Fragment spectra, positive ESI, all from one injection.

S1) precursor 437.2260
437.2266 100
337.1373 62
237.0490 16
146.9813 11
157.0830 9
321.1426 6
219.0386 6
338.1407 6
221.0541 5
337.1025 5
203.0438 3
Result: C18H39NaO8P+; most likely C18H39O8P as [M+Na]+. No structure assigned. Retention 505 s.
Assigned peaks: 437.2266: precursor; 337.1373: C12H27NaO7P+; 321.1426: C12H27NaO6P+; 237.0490: C6H15NaO6P+; 221.0541: C6H15NaO5P+; 219.0386: C6H13NaO5P+; 203.0438: C6H13NaO4P+; 157.0830: C6H14NaO3+; 146.9813: C2H5NaO4P+
Possible structures for C18H39O8P [M+Na]+ (probability): bis(2-butoxyethyl) 2-(4-hydroxybutoxy)ethyl phosphate, CCCCOCCOP(=O)(OCCOCCCC)OCCOCCCCO, p=36%; bis(2-butoxyethyl) 2-(3-hydroxybutoxy)ethyl phosphate, CCCCOCCOP(=O)(OCCOCCCC)OCCOCCC(C)O, p=25%; bis(2-butoxyethyl) 2-(2-hydroxybutoxy)ethyl phosphate, CCCCOCCOP(=O)(OCCOCCCC)OCCOCC(O)CC (in silico), p=4%; something else, p=35%

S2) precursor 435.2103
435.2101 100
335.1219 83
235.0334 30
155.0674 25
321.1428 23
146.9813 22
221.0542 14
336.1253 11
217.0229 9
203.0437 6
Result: Level 3: related to the [M+Na]+ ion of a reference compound, CCCCOCCOP(=O)(OCCOCCCC)OCCOCCC(C)O, with -H2 (-2.0157 Da). 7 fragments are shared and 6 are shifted. So [M+Na]+ of C18H37O8P. Likely change: two fewer hydrogens (one more ring or double bond). Retention 515 s.
Assigned peaks: 435.2101: precursor; 335.1219: C12H25NaO7P+; 321.1428: C12H27NaO6P+; 235.0334: C6H13NaO6P+; 221.0542: C6H15NaO5P+; 217.0229: C6H11NaO5P+; 203.0437: C6H13NaO4P+; 155.0674: C6H12NaO3+; 146.9813: C2H5NaO4P+

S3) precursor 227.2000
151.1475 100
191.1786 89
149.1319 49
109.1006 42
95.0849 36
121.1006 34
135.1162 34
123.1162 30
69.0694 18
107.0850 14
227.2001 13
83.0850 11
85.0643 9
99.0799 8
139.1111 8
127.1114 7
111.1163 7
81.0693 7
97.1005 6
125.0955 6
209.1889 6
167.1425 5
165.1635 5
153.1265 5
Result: Ion formula C14H27O2+; adduct and structure open. Retention 521 s.
Assigned peaks: 227.2001: precursor; 209.1889: C14H25O+ loss of H2O; 191.1786: C14H23+ loss of 2 H2O; 167.1425: C11H19O+ loss of C3H8O; 165.1635: C12H21+ loss of C2H6O2; 153.1265: C10H17O+ loss of C4H10O; 151.1475: C11H19+ loss of C3H8O2; 149.1319: C11H17+ loss of C3H10O2; 139.1111: C9H15O+ loss of C5H12O; 127.1114: C8H15O+; 125.0955: C8H13O+; 123.1162: C9H15+; 121.1006: C9H13+; 111.1163: C8H15+; 109.1006: C8H13+; 107.0850: C8H11+; 99.0799: C6H11O+; 97.1005: C7H13+; 95.0849: C7H11+; 85.0643: C5H9O+; 83.0850: C6H11+; 81.0693: C6H9+; 69.0694: C5H9+

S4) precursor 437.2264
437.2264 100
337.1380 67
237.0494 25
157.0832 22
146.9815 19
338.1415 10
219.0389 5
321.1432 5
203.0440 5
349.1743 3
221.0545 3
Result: C18H39NaO8P+; most likely C18H39O8P as [M+Na]+. No structure assigned. Retention 528 s.
Assigned peaks: 437.2264: precursor; 349.1743: C14H31NaO6P+ loss of C4H8O2; 337.1380: C12H27NaO7P+; 321.1432: C12H27NaO6P+; 237.0494: C6H15NaO6P+; 221.0545: C6H15NaO5P+; 219.0389: C6H13NaO5P+; 203.0440: C6H13NaO4P+; 157.0832: C6H14NaO3+; 146.9815: C2H5NaO4P+
Possible structures for C18H39O8P [M+Na]+ (probability): bis(2-butoxyethyl) 2-(4-hydroxybutoxy)ethyl phosphate, CCCCOCCOP(=O)(OCCOCCCC)OCCOCCCCO, p=36%; bis(2-butoxyethyl) 2-(3-hydroxybutoxy)ethyl phosphate, CCCCOCCOP(=O)(OCCOCCCC)OCCOCCC(C)O, p=25%; bis(2-butoxyethyl) 2-(2-hydroxybutoxy)ethyl phosphate, CCCCOCCOP(=O)(OCCOCCCC)OCCOCC(O)CC (in silico), p=4%; something else, p=35%

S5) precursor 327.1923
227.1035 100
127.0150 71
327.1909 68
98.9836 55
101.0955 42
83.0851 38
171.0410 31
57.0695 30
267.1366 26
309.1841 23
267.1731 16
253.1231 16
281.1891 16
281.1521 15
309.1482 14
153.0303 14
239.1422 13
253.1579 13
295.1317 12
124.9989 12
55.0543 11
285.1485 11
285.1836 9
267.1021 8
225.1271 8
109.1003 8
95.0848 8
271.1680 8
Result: C14H32O6P+; most likely C14H31O6P as [M+H]+. No structure assigned. Likely class: Organic phosphoric acids and derivatives. Retention 529 s.
Assigned peaks: 327.1909: precursor; 227.1035: C8H20O5P+; 171.0410: C4H12O5P+; 153.0303: C4H10O4P+; 127.0150: C2H8O4P+; 124.9989: C2H6O4P+; 109.1003: C8H13+; 101.0955: C6H13O+; 98.9836: H4O4P+; 95.0848: C7H11+; 83.0851: C6H11+; 57.0695: C4H9+; 55.0543: C4H7+
Possible structures for C14H31O6P [M+H]+ (probability): CCCCOCCOP(=O)(OCC)OCCOCCCC (in silico), p=12%; something else, p=88%

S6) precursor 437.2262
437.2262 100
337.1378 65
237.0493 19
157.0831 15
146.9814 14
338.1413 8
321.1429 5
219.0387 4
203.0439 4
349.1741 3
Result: C18H39NaO8P+; most likely C18H39O8P as [M+Na]+. No structure assigned. Likely class: Organic phosphoric acids and derivatives. Retention 529 s.
Assigned peaks: 437.2262: precursor; 349.1741: C14H31NaO6P+ loss of C4H8O2; 337.1378: C12H27NaO7P+; 321.1429: C12H27NaO6P+; 237.0493: C6H15NaO6P+; 219.0387: C6H13NaO5P+; 203.0439: C6H13NaO4P+; 157.0831: C6H14NaO3+; 146.9814: C2H5NaO4P+
Possible structures for C18H39O8P [M+Na]+ (probability): bis(2-butoxyethyl) 2-(4-hydroxybutoxy)ethyl phosphate, CCCCOCCOP(=O)(OCCOCCCC)OCCOCCCCO, p=36%; bis(2-butoxyethyl) 2-(3-hydroxybutoxy)ethyl phosphate, CCCCOCCOP(=O)(OCCOCCCC)OCCOCCC(C)O, p=25%; bis(2-butoxyethyl) 2-(2-hydroxybutoxy)ethyl phosphate, CCCCOCCOP(=O)(OCCOCCCC)OCCOCC(O)CC (in silico), p=4%; something else, p=35%

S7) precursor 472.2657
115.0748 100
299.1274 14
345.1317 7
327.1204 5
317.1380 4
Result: No confident match or formula. Retention 537 s.

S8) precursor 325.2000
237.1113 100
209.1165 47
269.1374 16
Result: Best ion formula, uncertain: C18H29O5+. Retention 551 s.
Assigned peaks: 269.1374: C14H21O5+ loss of C4H8; 237.1113: C13H17O4+ loss of C5H12O; 209.1165: C12H17O3+

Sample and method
Source given for the study: environmental samples
Instrument: Q Exactive
Study design: Deep (>500 m) Pacific Ocean seawater samples from several sites were analysed for refractory dissolved organic matter by untargeted mass spectrometry. The design is descriptive across sampling sites, with blanks and standards as controls.
Material: deep seawater dissolved organic matter
Setting: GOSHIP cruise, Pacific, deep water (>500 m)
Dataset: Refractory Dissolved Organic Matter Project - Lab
